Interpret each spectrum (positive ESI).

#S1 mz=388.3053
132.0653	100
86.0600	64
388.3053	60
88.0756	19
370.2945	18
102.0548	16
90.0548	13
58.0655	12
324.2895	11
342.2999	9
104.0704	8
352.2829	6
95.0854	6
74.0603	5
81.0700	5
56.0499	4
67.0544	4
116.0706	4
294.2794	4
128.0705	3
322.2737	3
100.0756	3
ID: Likely formula C21H41NO5 ([M+H]+, ion C21H42NO5+). RT 337 s.
Peak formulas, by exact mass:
  56.0499: C3H6N+
  58.0655: C3H8N+
  67.0544: C5H7+
  74.0603: C3H8NO+
  81.0700: C6H9+
  86.0600: C4H8NO+
  88.0756: C4H10NO+
  90.0548: C3H8NO2+
  95.0854: C7H11+
  102.0548: C4H8NO2+
  104.0704: C4H10NO2+
  132.0653: C5H10NO3+
  324.2895: C20H38NO2+ (CH2O2 + H2O lost)
  342.2999: C20H40NO3+ (CH2O2 lost)
  370.2945: C21H40NO4+ (H2O lost)
  388.3053: precursor

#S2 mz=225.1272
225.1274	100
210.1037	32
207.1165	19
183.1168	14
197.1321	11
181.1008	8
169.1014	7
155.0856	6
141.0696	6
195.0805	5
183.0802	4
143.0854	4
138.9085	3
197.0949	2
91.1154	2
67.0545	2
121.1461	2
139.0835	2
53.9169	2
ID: Composition C16H17O+; not identified further. RT 342 s.
Peak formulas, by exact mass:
  67.0545: C5H7+ (C11H10O lost)
  141.0696: C11H9+ (C5H8O lost)
  143.0854: C11H11+ (C5H6O lost)
  155.0856: C12H11+ (C4H6O lost)
  169.1014: C13H13+ (C3H4O lost)
  181.1008: C14H13+ (C2H4O lost)
  183.0802: C13H11O+ (C3H6 lost)
  183.1168: C14H15+ (C2H2O lost)
  195.0805: C14H11O+ (C2H6 lost)
  197.0949: C14H13O+ (C2H4 lost)
  197.1321: C15H17+ (CO lost)
  207.1165: C16H15+ (H2O lost)
  210.1037: C15H14O+•
  225.1274: precursor

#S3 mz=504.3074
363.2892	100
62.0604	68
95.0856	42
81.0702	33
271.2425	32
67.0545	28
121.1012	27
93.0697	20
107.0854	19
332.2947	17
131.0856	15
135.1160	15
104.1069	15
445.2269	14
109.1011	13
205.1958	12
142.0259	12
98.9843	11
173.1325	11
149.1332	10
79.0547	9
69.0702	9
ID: [M+H]+ of LPE 20:3, C25H46NO7P (rule-based lipid annotation). The chain is known only by its carbons and double bonds. RT 339 s.
Peak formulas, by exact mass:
  62.0604: C2H8NO+
  67.0545: C5H7+
  69.0702: C5H9+
  79.0547: C6H7+
  81.0702: C6H9+
  93.0697: C7H9+
  95.0856: C7H11+
  98.9843: H4O4P+
  107.0854: C8H11+
  109.1011: C8H13+
  121.1012: C9H13+
  131.0856: C10H11+
  135.1160: C10H15+
  142.0259: C2H9NO4P+
  149.1332: C11H17+
  173.1325: C13H17+
  205.1958: C15H25+
  271.2425: C20H31+
  332.2947: C22H38NO+ (C3H9O6P lost)
  363.2892: C23H39O3+ (C2H8NO4P lost)

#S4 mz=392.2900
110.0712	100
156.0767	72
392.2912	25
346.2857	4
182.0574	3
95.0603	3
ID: Likely formula C22H37N3O3 ([M+H]+, ion C22H38N3O3+). RT 336 s.
Peak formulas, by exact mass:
  110.0712: C5H8N3+
  156.0767: C6H10N3O2+
  392.2912: precursor

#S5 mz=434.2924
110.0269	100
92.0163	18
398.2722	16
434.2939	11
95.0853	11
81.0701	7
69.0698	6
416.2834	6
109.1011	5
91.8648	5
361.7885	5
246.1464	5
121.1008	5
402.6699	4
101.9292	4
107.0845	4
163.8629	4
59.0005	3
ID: Composition C22H44NO5S+; not identified further. RT 339 s.
Peak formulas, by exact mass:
  69.0698: C5H9+
  81.0701: C6H9+
  92.0163: C2H6NOS+
  95.0853: C7H11+
  107.0845: C8H11+
  109.1011: C8H13+
  110.0269: C2H8NO2S+
  121.1008: C9H13+
  398.2722: C22H40NO3S+ (2 H2O lost)
  416.2834: C22H42NO4S+ (H2O lost)
  434.2939: precursor

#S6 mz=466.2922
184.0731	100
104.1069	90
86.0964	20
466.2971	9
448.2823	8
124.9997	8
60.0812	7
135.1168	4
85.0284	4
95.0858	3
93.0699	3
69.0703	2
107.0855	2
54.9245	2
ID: [M+H]+ of LPC 14:1, C22H44NO7P (rule-based lipid annotation). RT 318 s.
Peak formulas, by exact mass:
  60.0812: C3H10N+
  85.0284: C4H5O2+
  86.0964: C5H12N+
  104.1069: C5H14NO+
  124.9997: C2H6O4P+
  135.1168: C10H15+
  184.0731: C5H15NO4P+
  448.2823: C22H43NO6P+ (H2O lost)
  466.2971: precursor

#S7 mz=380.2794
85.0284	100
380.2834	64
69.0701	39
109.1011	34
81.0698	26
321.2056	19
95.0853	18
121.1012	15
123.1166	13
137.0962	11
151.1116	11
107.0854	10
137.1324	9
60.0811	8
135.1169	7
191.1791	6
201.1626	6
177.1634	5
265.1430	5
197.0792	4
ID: [M+H]+ of CAR 15:3, C22H37NO4 (rule-based lipid annotation). RT 319 s.
Peak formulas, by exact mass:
  60.0811: C3H10N+
  69.0701: C5H9+
  81.0698: C6H9+
  85.0284: C4H5O2+
  95.0853: C7H11+
  107.0854: C8H11+
  109.1011: C8H13+
  121.1012: C9H13+
  123.1166: C9H15+
  135.1169: C10H15+
  137.0962: C9H13O+
  137.1324: C10H17+
  151.1116: C10H15O+
  177.1634: C13H21+
  191.1791: C14H23+ (C8H15NO4 lost)
  201.1626: C15H21+ (C7H17NO4 lost)
  265.1430: C15H21O4+ (C7H17N lost)
  321.2056: C19H29O4+ (C3H9N lost)
  380.2834: precursor

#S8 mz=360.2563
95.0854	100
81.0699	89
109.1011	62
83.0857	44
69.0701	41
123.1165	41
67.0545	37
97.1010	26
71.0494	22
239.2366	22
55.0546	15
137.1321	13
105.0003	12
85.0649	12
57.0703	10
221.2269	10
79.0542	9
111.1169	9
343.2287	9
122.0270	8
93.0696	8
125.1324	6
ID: Best ion formula, uncertain: C19H38NO3S+. RT 327 s.
Peak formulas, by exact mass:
  55.0546: C4H7+
  57.0703: C4H9+
  67.0545: C5H7+
  69.0701: C5H9+
  71.0494: C4H7O+
  79.0542: C6H7+
  81.0699: C6H9+
  83.0857: C6H11+
  85.0649: C5H9O+
  93.0696: C7H9+
  95.0854: C7H11+
  97.1010: C7H13+
  105.0003: C3H5O2S+
  109.1011: C8H13+
  111.1169: C8H15+
  122.0270: C3H8NO2S+
  123.1165: C9H15+
  125.1324: C9H17+
  137.1321: C10H17+
  221.2269: C16H29+ (C3H9NO3S lost)
  239.2366: C16H31O+ (C3H7NO2S lost)
  343.2287: C19H35O3S+ (NH3 lost)

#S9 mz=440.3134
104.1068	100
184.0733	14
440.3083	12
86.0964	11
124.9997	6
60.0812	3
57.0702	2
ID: Likely formula C21H46NO6P ([M+H]+, ion C21H47NO6P+). Likely class: Glycerophospholipids. RT 327 s.
Peak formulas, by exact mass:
  86.0964: C5H12N+
  104.1068: C5H14NO+
  124.9997: C2H6O4P+
  184.0733: C5H15NO4P+
  440.3083: precursor

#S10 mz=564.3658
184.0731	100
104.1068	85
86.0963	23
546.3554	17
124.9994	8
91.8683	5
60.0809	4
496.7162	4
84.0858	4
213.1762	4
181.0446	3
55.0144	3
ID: Lipid PC 20:1 (C28H54NO8P, [M+H]+); chains and positions are not fixed. RT 326 s.
Peak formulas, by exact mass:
  60.0809: C3H10N+
  86.0963: C5H12N+
  104.1068: C5H14NO+
  124.9994: C2H6O4P+
  184.0731: C5H15NO4P+
  546.3554: C28H53NO7P+ (H2O lost)

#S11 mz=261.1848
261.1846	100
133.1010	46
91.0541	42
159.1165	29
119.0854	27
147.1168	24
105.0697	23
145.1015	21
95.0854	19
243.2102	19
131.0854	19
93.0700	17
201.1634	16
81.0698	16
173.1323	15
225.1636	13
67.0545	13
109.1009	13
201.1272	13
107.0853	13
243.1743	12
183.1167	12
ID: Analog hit: FA 20:4;O | [M+H-H2O]+ | delta -42.0470 | -C3H6. (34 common, 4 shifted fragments) That gives C17H25O2+. The link is tentative. RT 342 s.
Peak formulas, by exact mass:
  67.0545: C5H7+ (C12H18O2 lost)
  81.0698: C6H9+ (C11H16O2 lost)
  91.0541: C7H7+ (C10H18O2 lost)
  93.0700: C7H9+ (C10H16O2 lost)
  95.0854: C7H11+ (C10H14O2 lost)
  105.0697: C8H9+ (C9H16O2 lost)
  107.0853: C8H11+ (C9H14O2 lost)
  109.1009: C8H13+ (C9H12O2 lost)
  119.0854: C9H11+ (C8H14O2 lost)
  131.0854: C10H11+ (C7H14O2 lost)
  133.1010: C10H13+ (C7H12O2 lost)
  145.1015: C11H13+ (C6H12O2 lost)
  147.1168: C11H15+ (C6H10O2 lost)
  159.1165: C12H15+ (C5H10O2 lost)
  173.1323: C13H17+ (C4H8O2 lost)
  183.1167: C14H15+ (C3H10O2 lost)
  201.1272: C14H17O+ (C3H8O lost)
  201.1634: C15H21+ (C2H4O2 lost)
  225.1636: C17H21+ (2 H2O lost)
  243.1743: C17H23O+ (H2O lost)
  261.1846: precursor

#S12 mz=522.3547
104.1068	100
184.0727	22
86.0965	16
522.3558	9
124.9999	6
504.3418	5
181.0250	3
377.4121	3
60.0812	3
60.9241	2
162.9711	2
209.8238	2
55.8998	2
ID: Composition C26H53NO7P+; not identified further. Likely class: Glycerophospholipids. RT 320 s.
Peak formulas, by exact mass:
  86.0965: C5H12N+
  104.1068: C5H14NO+
  124.9999: C2H6O4P+
  184.0727: C5H15NO4P+
  522.3558: precursor

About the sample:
Source given for the study: environmental samples
Instrument: Q Exactive
Method: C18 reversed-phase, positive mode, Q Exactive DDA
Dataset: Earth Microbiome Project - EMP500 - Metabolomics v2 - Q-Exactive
